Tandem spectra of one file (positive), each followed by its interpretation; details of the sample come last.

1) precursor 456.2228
269.117 456
283.133 539
301.107 472
301.144 621
311.128 540 C19H19O4+ (loss of C3H15NO5)
315.122 464
315.160 504 C19H23O4+ (loss of C3H11NO5)
329.139 757 C19H21O5+ (loss of C3H13NO4)
343.154 729 C20H23O5+ (loss of C2H11NO4)
347.149 567 C19H23O6+ (loss of C3H11NO3)
361.128 557 C19H21O7+ (loss of C3H13NO2)
361.165 764 C20H25O6+ (loss of C2H9NO3)
371.149 535 C21H23O6+ (loss of CH11NO3)
389.160 999 C21H25O7+ (loss of CH9NO2)
403.172 475
407.132 518
407.171 791 C21H27O8+ (loss of CH7NO)
421.187 887 C22H29O8+ (loss of H2O + NH3)
The ion is C22H34NO9+. Eluted at 7.3 min.

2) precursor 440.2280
285.112 370
285.149 396
299.128 390
313.144 422 C19H21O4+ (loss of C3H13NO4)
327.159 553 C20H23O4+ (loss of C2H11NO4)
345.133 486 C19H21O6+ (loss of C3H13NO2)
345.170 589 C20H25O5+ (loss of C2H9NO3)
359.186 490 C21H27O5+ (loss of CH7NO3)
363.144 368 C19H23O7+ (loss of C3H11NO)
373.166 614 C21H25O6+ (loss of CH9NO2)
377.159 399 C20H25O7+ (loss of C2H9NO)
387.180 594 C22H27O6+ (loss of 2 H2O + NH3)
391.138 572
391.177 513 C21H27O7+ (loss of CH7NO)
405.153 413
405.191 999 C22H29O7+ (loss of H2O + NH3)
423.163 483
423.214 496
C22H34NO8+; most likely C22H30O8 as [M+NH4]+. No structure assigned. Eluted at 7.3 min.

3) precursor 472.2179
257.118 551 C16H17O3+
285.113 646
299.128 712
303.123 500
313.108 479
317.139 801
327.123 588 C19H19O5+ (loss of C3H15NO5)
345.134 888 C19H21O6+ (loss of C3H13NO4)
359.149 791 C20H23O6+ (loss of C2H11NO4)
363.145 637 C19H23O7+ (loss of C3H11NO3)
373.128 578 C20H21O7+ (loss of C2H13NO3)
377.160 927 C20H25O7+ (loss of C2H9NO3)
387.140 499
391.138 493 C20H23O8+ (loss of C2H11NO2)
395.172 519
405.155 999 C21H25O8+ (loss of CH9NO2)
423.167 983
437.178 889
C22H34NO10+; most likely C22H30O10 as [M+NH4]+. No structure assigned. Eluted at 7.3 min.

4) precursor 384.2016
224.129 333 C12H18NO3+ (loss of C7H12O4)
229.122 345
243.138 347 C16H19O2+ (loss of C3H11NO5)
257.118 344 C16H17O3+ (loss of C3H13NO4)
271.133 396 C17H19O3+ (loss of C2H11NO4)
275.128 333 C16H19O4+ (loss of C3H11NO3)
289.144 562 C17H21O4+ (loss of C2H9NO3)
303.160 422 C18H23O4+ (loss of CH7NO3)
307.154 385 C17H23O5+ (loss of C2H7NO2)
317.139 584 C18H21O5+ (loss of CH9NO2)
321.170 448 C18H25O5+ (loss of CH5NO2)
331.154 402 C19H23O5+ (loss of 2 H2O + NH3)
331.191 329
335.113 346
335.149 627 C18H23O6+ (loss of CH7NO)
349.165 999 C19H25O6+ (loss of H2O + NH3)
349.202 299
367.176 812 C19H27O7+ (loss of NH3)
The ion is C19H30NO7+. Eluted at 7.3 min.

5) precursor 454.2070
299.128 513
313.144 425 C19H21O4+ (loss of C3H11NO5)
327.123 508 C19H19O5+ (loss of C3H13NO4)
341.138 585 C20H21O5+ (loss of C2H11NO4)
341.176 545 C21H25O4+ (loss of CH7NO5)
345.134 571 C19H21O6+ (loss of C3H11NO3)
359.149 928 C20H23O6+ (loss of C2H9NO3)
359.187 455 C21H27O5+ (loss of CH5NO4)
373.202 489
377.160 579 C20H25O7+ (loss of C2H7NO2)
387.143 775 C21H23O7+ (loss of CH9NO2)
387.182 439
391.175 464 C21H27O7+ (loss of CH5NO2)
401.201 533
405.152 957
419.169 999 C22H27O8+ (loss of H2O + NH3)
419.211 643
437.176 697
C22H32NO9+; most likely C22H28O9 as [M+NH4]+. No structure assigned. Eluted at 7.4 min.

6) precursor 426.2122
229.122 290 C15H17O2+ (loss of C6H15NO6)
243.138 273 C16H19O2+ (loss of C5H13NO6)
271.133 402
285.149 424 C18H21O3+ (loss of C3H11NO5)
299.128 420 C18H19O4+ (loss of C3H13NO4)
303.160 326 C18H23O4+ (loss of C3H9NO4)
313.144 539 C19H21O4+ (loss of C2H11NO4)
317.139 385 C18H21O5+ (loss of C3H11NO3)
331.154 754 C19H23O5+ (loss of C2H9NO3)
345.170 515 C20H25O5+ (loss of CH7NO3)
349.165 353 C19H25O6+ (loss of C2H7NO2)
359.149 679 C20H23O6+ (loss of CH9NO2)
363.181 397 C20H27O6+ (loss of CH5NO2)
373.164 447 C21H25O6+ (loss of 2 H2O + NH3)
373.203 278
377.160 746 C20H25O7+ (loss of CH7NO)
391.175 999 C21H27O7+ (loss of H2O + NH3)
409.189 681
C21H32NO8+; most likely C21H28O8 as [M+NH4]+. No structure assigned. Eluted at 7.4 min.

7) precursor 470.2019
297.113 548
315.124 733
329.140 560 C19H21O5+ (loss of C3H11NO5)
343.118 653 C19H19O6+ (loss of C3H13NO4)
343.156 707
357.171 818
361.128 630 C19H21O7+ (loss of C3H11NO3)
361.166 598
375.145 999 C20H23O7+ (loss of C2H9NO3)
375.183 608
385.166 577
403.138 678 C21H23O8+ (loss of CH9NO2)
403.178 852
417.192 673
421.142 872
421.191 561
435.165 860 C22H27O9+ (loss of H2O + NH3)
435.214 611
C22H32NO10+; most likely C22H28O10 as [M+NH4]+. No structure assigned. Eluted at 7.4 min.

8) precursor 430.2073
243.102 571
247.097 434
257.118 541
261.112 501
275.128 598
285.112 455 C17H17O4+ (loss of C3H15NO5)
289.107 426
289.144 457 C17H21O4+ (loss of C3H11NO5)
303.123 790 C17H19O5+ (loss of C3H13NO4)
317.139 712 C18H21O5+ (loss of C2H11NO4)
321.134 679 C17H21O6+ (loss of C3H11NO3)
331.118 533 C18H19O6+ (loss of C2H13NO3)
335.149 885 C18H23O6+ (loss of C2H9NO3)
349.128 502 C18H21O7+ (loss of C2H11NO2)
353.160 565 C18H25O7+ (loss of C2H7NO2)
363.144 999 C19H23O7+ (loss of CH9NO2)
381.155 997 C19H25O8+ (loss of CH7NO)
395.170 788 C20H27O8+ (loss of H2O + NH3)
C20H32NO9+; most likely C20H28O9 as [M+NH4]+. No structure assigned. Eluted at 7.4 min.

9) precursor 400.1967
217.122 345 C14H17O2+ (loss of C5H13NO6)
227.107 354
231.102 354
245.117 592
259.133 488 C16H19O3+ (loss of C3H11NO5)
273.112 634 C16H17O4+ (loss of C3H13NO4)
277.144 342 C16H21O4+ (loss of C3H9NO4)
287.128 485 C17H19O4+ (loss of C2H11NO4)
291.123 481 C16H19O5+ (loss of C3H11NO3)
305.139 873 C17H21O5+ (loss of C2H9NO3)
319.154 409 C18H23O5+ (loss of CH7NO3)
323.149 455 C17H23O6+ (loss of C2H7NO2)
333.133 829 C18H21O6+ (loss of CH9NO2)
337.165 449 C18H25O6+ (loss of CH5NO2)
351.144 999 C18H23O7+ (loss of CH7NO)
365.160 914 C19H25O7+ (loss of H2O + NH3)
365.197 347
383.170 552 C19H27O8+ (loss of NH3)
C19H30NO8+; most likely C19H26O8 as [M+NH4]+. No structure assigned. Eluted at 7.4 min.

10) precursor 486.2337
89.060 410 C4H9O2+
99.044 999 C5H7O2+
109.065 184 C7H9O+
133.086 311 C6H13O3+
299.128 198
313.144 217
317.139 191
331.155 198
341.139 237 C20H21O5+ (loss of C3H15NO5)
359.149 274 C20H23O6+ (loss of C3H13NO4)
373.165 245 C21H25O6+ (loss of C2H11NO4)
387.144 226 C21H23O7+ (loss of C2H13NO3)
391.138 197
391.177 260 C21H27O7+ (loss of C2H9NO3)
401.157 205
419.173 340
437.188 297
451.202 272
C23H36NO10+; most likely C23H32O10 as [M+NH4]+. No structure assigned. Eluted at 7.4 min.

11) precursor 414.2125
241.123 404
245.117 379
259.133 458
273.149 482 C17H21O3+ (loss of C3H11NO5)
287.128 632 C17H19O4+ (loss of C3H13NO4)
301.144 759 C18H21O4+ (loss of C2H11NO4)
305.139 470 C17H21O5+ (loss of C3H11NO3)
315.123 381 C18H19O5+ (loss of C2H13NO3)
319.154 853 C18H23O5+ (loss of C2H9NO3)
333.133 449 C18H21O6+ (loss of C2H11NO2)
333.170 546 C19H25O5+ (loss of CH7NO3)
347.149 937 C19H23O6+ (loss of CH9NO2)
351.181 431 C19H27O6+ (loss of CH5NO2)
361.165 466 C20H25O6+ (loss of 2 H2O + NH3)
365.122 410
365.160 917 C19H25O7+ (loss of CH7NO)
379.176 999 C20H27O7+ (loss of H2O + NH3)
397.186 523 C20H29O8+ (loss of NH3)
C20H32NO8+; most likely C20H28O8 as [M+NH4]+. No structure assigned. Eluted at 7.4 min.

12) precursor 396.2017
241.122 273
255.138 292 C17H19O2+ (loss of C3H11NO5)
273.149 281 C17H21O3+ (loss of C3H9NO4)
283.133 324 C18H19O3+ (loss of C2H11NO4)
287.128 265 C17H19O4+ (loss of C3H11NO3)
301.144 589 C18H21O4+ (loss of C2H9NO3)
315.159 463 C19H23O4+ (loss of CH7NO3)
319.154 387 C18H23O5+ (loss of C2H7NO2)
329.139 435 C19H21O5+ (loss of CH9NO2)
333.170 519 C19H25O5+ (loss of CH5NO2)
343.154 385 C20H23O5+ (loss of 2 H2O + NH3)
343.191 226
347.149 542 C19H23O6+ (loss of CH7NO)
361.165 999 C20H25O6+ (loss of H2O + NH3)
361.202 334
364.140 284
379.136 230
379.176 899 C20H27O7+ (loss of NH3)
C20H30NO7+; most likely C20H26O7 as [M+NH4]+. No structure assigned. Eluted at 7.4 min.

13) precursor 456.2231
99.044 699 C5H7O2+
269.118 506
283.133 646
287.128 516
301.144 688
311.128 533 C19H19O4+ (loss of C3H15NO5)
315.123 519
329.139 802 C19H21O5+ (loss of C3H13NO4)
343.154 822 C20H23O5+ (loss of C2H11NO4)
347.149 641 C19H23O6+ (loss of C3H11NO3)
361.165 999 C20H25O6+ (loss of C2H9NO3)
371.149 545 C21H23O6+ (loss of CH11NO3)
389.160 982 C21H25O7+ (loss of CH9NO2)
403.171 631
407.132 608
407.171 941 C21H27O8+ (loss of CH7NO)
421.189 927
439.205 537
C22H34NO9+; most likely C22H30O9 as [M+NH4]+. No structure assigned. Eluted at 7.4 min.

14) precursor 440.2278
115.075 746 C6H11O2+
285.149 381
313.144 374 C19H21O4+ (loss of C3H13NO4)
327.160 516 C20H23O4+ (loss of C2H11NO4)
331.154 341 C19H23O5+ (loss of C3H11NO3)
345.133 474 C19H21O6+ (loss of C3H13NO2)
345.170 601 C20H25O5+ (loss of C2H9NO3)
359.186 467 C21H27O5+ (loss of CH7NO3)
363.143 393 C19H23O7+ (loss of C3H11NO)
373.127 349
373.166 604 C21H25O6+ (loss of CH9NO2)
387.180 464 C22H27O6+ (loss of 2 H2O + NH3)
391.138 541
391.177 542 C21H27O7+ (loss of CH7NO)
405.152 376
405.192 999 C22H29O7+ (loss of H2O + NH3)
423.162 371
423.212 518
C22H34NO8+; most likely C22H30O8 as [M+NH4]+. No structure assigned. Eluted at 7.4 min.

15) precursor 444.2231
271.133 560
285.113 490
289.107 529
289.144 547
299.128 547 C18H19O4+ (loss of C3H15NO5)
303.123 531
317.102 507
317.139 843 C18H21O5+ (loss of C3H13NO4)
331.154 648 C19H23O5+ (loss of C2H11NO4)
335.113 486
335.150 502 C18H23O6+ (loss of C3H11NO3)
349.128 536 C18H21O7+ (loss of C3H13NO2)
349.165 744 C19H25O6+ (loss of C2H9NO3)
359.149 517 C20H23O6+ (loss of CH11NO3)
377.160 999 C20H25O7+ (loss of CH9NO2)
395.133 592
395.171 728 C20H27O8+ (loss of CH7NO)
409.191 732
C21H34NO9+; most likely C21H30O9 as [M+NH4]+. No structure assigned. Eluted at 7.4 min.

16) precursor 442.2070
99.044 496 C5H7O2+
227.107 490 C15H15O2+
269.118 432
273.113 447
287.129 641
301.145 533 C18H21O4+ (loss of C3H11NO5)
315.124 679 C18H19O5+ (loss of C3H13NO4)
329.140 529 C19H21O5+ (loss of C2H11NO4)
333.135 580 C18H21O6+ (loss of C3H11NO3)
347.150 874 C19H23O6+ (loss of C2H9NO3)
365.161 538 C19H25O7+ (loss of C2H7NO2)
375.145 859 C20H23O7+ (loss of CH9NO2)
375.183 555
379.177 494 C20H27O7+ (loss of CH5NO2)
393.156 999 C20H25O8+ (loss of CH7NO)
407.171 816 C21H27O8+ (loss of H2O + NH3)
407.210 504
425.178 528
C21H32NO9+; most likely C21H28O9 as [M+NH4]+. No structure assigned. Eluted at 7.5 min.

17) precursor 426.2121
243.138 336 C16H19O2+ (loss of C5H13NO6)
253.123 289
271.133 422
285.149 412 C18H21O3+ (loss of C3H11NO5)
299.128 391 C18H19O4+ (loss of C3H13NO4)
303.159 293 C18H23O4+ (loss of C3H9NO4)
313.143 515 C19H21O4+ (loss of C2H11NO4)
317.138 372 C18H21O5+ (loss of C3H11NO3)
331.154 747 C19H23O5+ (loss of C2H9NO3)
341.138 300 C20H21O5+ (loss of CH11NO3)
345.170 412 C20H25O5+ (loss of CH7NO3)
349.165 402 C19H25O6+ (loss of C2H7NO2)
359.149 642 C20H23O6+ (loss of CH9NO2)
363.181 447 C20H27O6+ (loss of CH5NO2)
373.164 365 C21H25O6+ (loss of 2 H2O + NH3)
377.160 782 C20H25O7+ (loss of CH7NO)
391.175 999 C21H27O7+ (loss of H2O + NH3)
409.186 650 C21H29O8+ (loss of NH3)
C21H32NO8+; most likely C21H28O8 as [M+NH4]+. No structure assigned. Eluted at 7.5 min.

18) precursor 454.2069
100.112 687
170.154 506 C10H20NO+
198.149 681 C11H20NO2+
210.149 999 C12H20NO2+
299.128 501
313.144 502 C19H21O4+ (loss of C3H11NO5)
327.123 521 C19H19O5+ (loss of C3H13NO4)
341.138 516 C20H21O5+ (loss of C2H11NO4)
341.175 533 C21H25O4+ (loss of CH7NO5)
359.149 864 C20H23O6+ (loss of C2H9NO3)
377.160 492 C20H25O7+ (loss of C2H7NO2)
387.143 674 C21H23O7+ (loss of CH9NO2)
387.182 522
401.201 576
405.152 922
419.168 791
419.208 819
437.174 586
The ion is C22H32NO9+. Eluted at 7.5 min.

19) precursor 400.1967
227.107 403
231.102 347
245.117 580
259.133 437 C16H19O3+ (loss of C3H11NO5)
273.112 699 C16H17O4+ (loss of C3H13NO4)
277.144 362 C16H21O4+ (loss of C3H9NO4)
287.128 521 C17H19O4+ (loss of C2H11NO4)
291.123 520 C16H19O5+ (loss of C3H11NO3)
305.139 796 C17H21O5+ (loss of C2H9NO3)
319.117 355 C17H19O6+ (loss of C2H11NO2)
319.154 336 C18H23O5+ (loss of CH7NO3)
323.149 535 C17H23O6+ (loss of C2H7NO2)
333.133 724 C18H21O6+ (loss of CH9NO2)
333.170 352
337.165 392 C18H25O6+ (loss of CH5NO2)
351.144 999 C18H23O7+ (loss of CH7NO)
365.159 791 C19H25O7+ (loss of H2O + NH3)
383.169 496 C19H27O8+ (loss of NH3)
C19H30NO8+; most likely C19H26O8 as [M+NH4]+. No structure assigned. Eluted at 7.5 min.

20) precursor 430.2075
229.123 425 C15H17O2+
243.102 478
257.117 494
261.112 521
275.128 635
285.112 478 C17H17O4+ (loss of C3H15NO5)
289.107 431
289.144 425 C17H21O4+ (loss of C3H11NO5)
303.123 894 C17H19O5+ (loss of C3H13NO4)
317.139 646 C18H21O5+ (loss of C2H11NO4)
321.134 578 C17H21O6+ (loss of C3H11NO3)
331.118 493 C18H19O6+ (loss of C2H13NO3)
335.149 819 C18H23O6+ (loss of C2H9NO3)
349.128 483 C18H21O7+ (loss of C2H11NO2)
353.160 538 C18H25O7+ (loss of C2H7NO2)
363.144 883 C19H23O7+ (loss of CH9NO2)
381.155 999 C19H25O8+ (loss of CH7NO)
395.170 752 C20H27O8+ (loss of H2O + NH3)
C20H32NO9+; most likely C20H28O9 as [M+NH4]+. No structure assigned. Eluted at 7.5 min.

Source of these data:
Source given for the study: environmental samples
Instrument: Q Exactive
Study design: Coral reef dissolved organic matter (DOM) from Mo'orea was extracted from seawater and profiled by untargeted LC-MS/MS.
Material: seawater DOM (PPL extract)
Method: Q Exactive LC-MS/MS, PPL extract
Setting: coral reef, Mo'orea
Title: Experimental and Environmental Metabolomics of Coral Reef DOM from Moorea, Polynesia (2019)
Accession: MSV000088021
